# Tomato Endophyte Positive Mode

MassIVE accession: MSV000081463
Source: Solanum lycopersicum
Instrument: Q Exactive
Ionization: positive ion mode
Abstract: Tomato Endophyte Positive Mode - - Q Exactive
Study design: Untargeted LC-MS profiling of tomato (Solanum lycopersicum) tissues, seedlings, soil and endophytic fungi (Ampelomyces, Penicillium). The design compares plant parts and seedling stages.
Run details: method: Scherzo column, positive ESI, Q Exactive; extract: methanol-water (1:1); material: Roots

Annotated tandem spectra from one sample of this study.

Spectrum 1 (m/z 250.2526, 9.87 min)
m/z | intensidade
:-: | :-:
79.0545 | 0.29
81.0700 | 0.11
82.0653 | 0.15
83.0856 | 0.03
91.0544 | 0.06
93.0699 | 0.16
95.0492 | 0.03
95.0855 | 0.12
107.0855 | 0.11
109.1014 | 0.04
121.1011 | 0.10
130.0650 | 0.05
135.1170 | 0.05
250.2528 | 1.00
The ion is C17H32N+. (p = 0.99)

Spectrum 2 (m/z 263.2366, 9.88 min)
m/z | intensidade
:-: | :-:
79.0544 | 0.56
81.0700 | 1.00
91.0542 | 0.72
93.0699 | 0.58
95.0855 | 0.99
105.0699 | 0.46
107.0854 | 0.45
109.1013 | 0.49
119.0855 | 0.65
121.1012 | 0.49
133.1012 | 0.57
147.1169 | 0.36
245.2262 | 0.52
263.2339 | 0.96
Not annotated.

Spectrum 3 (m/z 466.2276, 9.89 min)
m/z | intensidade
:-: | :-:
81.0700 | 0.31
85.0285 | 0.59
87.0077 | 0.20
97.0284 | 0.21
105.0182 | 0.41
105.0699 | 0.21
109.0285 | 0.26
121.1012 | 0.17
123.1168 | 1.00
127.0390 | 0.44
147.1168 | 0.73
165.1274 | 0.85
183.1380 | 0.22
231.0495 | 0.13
Fragments: 165.1274 C11H17O+, 147.1168 C11H15+, 123.1168 C9H15+. Ion C20H36NO11+, likely [M+NH4]+ of C20H32O11; structure open. (p = 0.99)

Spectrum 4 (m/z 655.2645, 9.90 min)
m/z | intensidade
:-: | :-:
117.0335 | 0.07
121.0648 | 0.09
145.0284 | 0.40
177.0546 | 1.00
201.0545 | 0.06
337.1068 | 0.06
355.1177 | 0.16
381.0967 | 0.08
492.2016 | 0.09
Main product ions: 492.2016 C28H30NO7+, 381.0967 C21H17O7+, 355.1177 C20H19O6+, 177.0546 C10H9O3+, 145.0284 C9H5O2+, 121.0648 C8H9O+. Ion C37H39N2O9+, likely [M+H]+ of C37H38N2O9; structure open. (p = 0.96)

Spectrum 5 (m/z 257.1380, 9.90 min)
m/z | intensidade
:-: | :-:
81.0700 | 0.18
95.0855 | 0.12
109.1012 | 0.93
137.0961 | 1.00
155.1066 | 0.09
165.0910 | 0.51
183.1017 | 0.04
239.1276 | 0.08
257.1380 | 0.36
The ion is C13H21O5+. (p = 0.96)

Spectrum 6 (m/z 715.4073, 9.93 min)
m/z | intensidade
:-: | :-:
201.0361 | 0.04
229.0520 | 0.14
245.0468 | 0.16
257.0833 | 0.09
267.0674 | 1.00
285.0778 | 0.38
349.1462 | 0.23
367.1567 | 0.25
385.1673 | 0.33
Unassigned.

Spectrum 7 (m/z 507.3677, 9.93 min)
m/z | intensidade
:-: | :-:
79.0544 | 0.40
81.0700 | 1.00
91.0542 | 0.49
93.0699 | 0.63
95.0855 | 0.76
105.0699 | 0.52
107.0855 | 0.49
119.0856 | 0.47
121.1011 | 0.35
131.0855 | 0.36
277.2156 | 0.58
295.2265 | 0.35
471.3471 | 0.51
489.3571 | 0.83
Assigned ions: 489.3571 C30H49O5+, 81.0700 C6H9+. Ion C30H51O6+, likely [M+H]+ of C30H50O6; structure open. (p = 0.76)

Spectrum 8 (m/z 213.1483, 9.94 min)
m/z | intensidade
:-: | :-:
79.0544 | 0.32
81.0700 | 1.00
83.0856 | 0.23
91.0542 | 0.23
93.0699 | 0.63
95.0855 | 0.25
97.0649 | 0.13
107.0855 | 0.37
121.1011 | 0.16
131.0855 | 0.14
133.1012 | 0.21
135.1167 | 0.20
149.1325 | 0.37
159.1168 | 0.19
The ion is C12H21O3+. (p = 1.00)

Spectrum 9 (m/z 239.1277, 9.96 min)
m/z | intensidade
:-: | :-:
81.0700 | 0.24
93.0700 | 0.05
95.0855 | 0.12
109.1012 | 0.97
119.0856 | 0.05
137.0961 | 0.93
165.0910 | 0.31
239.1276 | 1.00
Peaks explained: 165.0910 C10H13O2+, 137.0961 C9H13O+, 119.0856 C9H11+, 109.1012 C8H13+, 95.0855 C7H11+, 81.0700 C6H9+. The ion is C13H19O4+. (p = 1.00)

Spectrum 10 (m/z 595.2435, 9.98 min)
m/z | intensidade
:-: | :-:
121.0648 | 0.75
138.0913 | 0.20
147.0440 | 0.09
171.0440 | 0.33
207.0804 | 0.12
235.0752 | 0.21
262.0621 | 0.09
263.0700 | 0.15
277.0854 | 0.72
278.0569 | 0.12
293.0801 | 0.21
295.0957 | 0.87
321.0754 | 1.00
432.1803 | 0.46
Ion C35H35N2O7+, likely [M+H]+ of C35H34N2O7; structure open. (p = 0.99).
Ranked candidates for C35H34N2O7 [M+H]+: COc1cc(C2Oc3ccc(C=CC(=O)NCCc4ccc(O)cc4)cc3C2C(=O)NCCc2ccc(O)cc2)ccc1O: 0.48 | none of these: 0.52

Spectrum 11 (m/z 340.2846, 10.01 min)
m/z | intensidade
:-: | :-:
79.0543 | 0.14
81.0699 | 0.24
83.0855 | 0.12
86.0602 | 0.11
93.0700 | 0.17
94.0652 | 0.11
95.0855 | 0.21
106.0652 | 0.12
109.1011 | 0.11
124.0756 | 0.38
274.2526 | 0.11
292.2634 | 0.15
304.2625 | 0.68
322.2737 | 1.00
The ion is C20H38NO3+. (p = 1.00)

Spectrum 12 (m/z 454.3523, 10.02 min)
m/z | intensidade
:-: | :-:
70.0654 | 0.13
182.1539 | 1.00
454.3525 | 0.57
Fragments: 182.1539 C11H20NO+, 70.0654 C4H8N+. Formula only (level 4): ion C26H48NO5+; adduct uncertain.

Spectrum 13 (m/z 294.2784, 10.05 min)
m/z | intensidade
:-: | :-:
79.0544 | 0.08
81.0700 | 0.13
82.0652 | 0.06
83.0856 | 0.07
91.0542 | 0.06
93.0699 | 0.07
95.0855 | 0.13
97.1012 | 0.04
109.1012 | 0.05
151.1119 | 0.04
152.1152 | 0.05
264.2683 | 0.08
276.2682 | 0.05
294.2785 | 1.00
The ion is C19H36NO+. (p = 0.94)

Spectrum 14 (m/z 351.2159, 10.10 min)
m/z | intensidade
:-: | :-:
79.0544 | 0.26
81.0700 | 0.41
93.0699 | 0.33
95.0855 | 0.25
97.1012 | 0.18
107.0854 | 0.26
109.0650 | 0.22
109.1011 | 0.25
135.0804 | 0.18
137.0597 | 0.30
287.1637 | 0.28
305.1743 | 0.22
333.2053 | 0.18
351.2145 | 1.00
No confident match or formula.

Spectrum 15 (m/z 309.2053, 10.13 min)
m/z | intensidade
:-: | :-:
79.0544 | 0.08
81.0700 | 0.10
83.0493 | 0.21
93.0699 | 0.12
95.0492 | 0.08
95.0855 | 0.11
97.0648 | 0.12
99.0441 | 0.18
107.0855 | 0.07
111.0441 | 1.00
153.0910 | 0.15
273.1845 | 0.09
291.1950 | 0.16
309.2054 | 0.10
Main product ions: 111.0441 C6H7O2+, 99.0441 C5H7O2+, 83.0493 C5H7O+. The ion is C18H29O4+. (p = 0.99)

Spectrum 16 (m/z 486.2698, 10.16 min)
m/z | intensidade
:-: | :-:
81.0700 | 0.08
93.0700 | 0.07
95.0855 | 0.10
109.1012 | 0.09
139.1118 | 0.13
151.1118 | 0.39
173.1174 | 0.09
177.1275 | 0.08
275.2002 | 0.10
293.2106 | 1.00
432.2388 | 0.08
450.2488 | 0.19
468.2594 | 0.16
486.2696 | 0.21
The ion is C24H40NO9+. (p = 0.92)

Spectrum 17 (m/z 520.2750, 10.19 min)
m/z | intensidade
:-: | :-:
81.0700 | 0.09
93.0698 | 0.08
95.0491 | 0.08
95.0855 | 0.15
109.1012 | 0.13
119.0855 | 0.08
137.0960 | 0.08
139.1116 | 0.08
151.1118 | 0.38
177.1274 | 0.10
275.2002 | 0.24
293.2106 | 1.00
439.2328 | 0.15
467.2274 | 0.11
Fragments: 439.2328 C23H35O8+, 293.2106 C18H29O3+, 275.2002 C18H27O2+, 151.1118 C10H15O+, 109.1012 C8H13+, 95.0855 C7H11+. Ion C24H42NO11+, likely [M+NH4]+ of C24H38O11; structure open. (p = 0.99)

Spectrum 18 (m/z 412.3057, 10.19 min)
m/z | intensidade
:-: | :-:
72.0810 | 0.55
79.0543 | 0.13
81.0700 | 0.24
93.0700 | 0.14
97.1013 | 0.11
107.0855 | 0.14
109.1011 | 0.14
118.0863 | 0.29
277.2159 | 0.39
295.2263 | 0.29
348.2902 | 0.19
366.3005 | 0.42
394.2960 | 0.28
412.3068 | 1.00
Ion C23H42NO5+, likely [M+H]+ of C23H41NO5; structure open. (p = 0.97)

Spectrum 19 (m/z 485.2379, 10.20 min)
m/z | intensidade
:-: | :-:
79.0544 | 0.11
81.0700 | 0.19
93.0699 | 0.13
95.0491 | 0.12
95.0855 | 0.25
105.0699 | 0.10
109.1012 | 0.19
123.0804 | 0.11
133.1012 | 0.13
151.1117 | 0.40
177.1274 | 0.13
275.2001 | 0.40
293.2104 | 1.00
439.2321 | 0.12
The ion is C24H37O10+. (p = 0.94)

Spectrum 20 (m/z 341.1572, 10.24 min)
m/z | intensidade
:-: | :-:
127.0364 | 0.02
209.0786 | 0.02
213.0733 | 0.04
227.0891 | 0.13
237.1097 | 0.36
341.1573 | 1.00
Assigned ions: 237.1097 C11H18NaO4+, 227.0891 C9H16NaO5+. The ion is C15H26NaO7+. (p = 0.95)
